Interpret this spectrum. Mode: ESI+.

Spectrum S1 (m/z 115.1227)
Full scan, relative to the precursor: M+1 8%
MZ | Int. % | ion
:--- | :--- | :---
58.065 | 100.0 | C3H8N+
100.112 | 85.8 | 
72.081 | 50.1 | C4H10N+
44.004 | 33.1 | 
86.096 | 31.9 | C5H12N+
52.000 | 26.0 | 
65.887 | 25.7 | 
-> Composition C6H15N2+; not identified further. Confidence 1.00. RT = 745 s Energy setting: 50.

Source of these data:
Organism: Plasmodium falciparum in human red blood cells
MS platform: Thermo Orbitrap Exploris 240
Strain: PfD7-GFP
Time: 12 h
Material: red blood cells
Health: infected
Dose: 41 µM
Run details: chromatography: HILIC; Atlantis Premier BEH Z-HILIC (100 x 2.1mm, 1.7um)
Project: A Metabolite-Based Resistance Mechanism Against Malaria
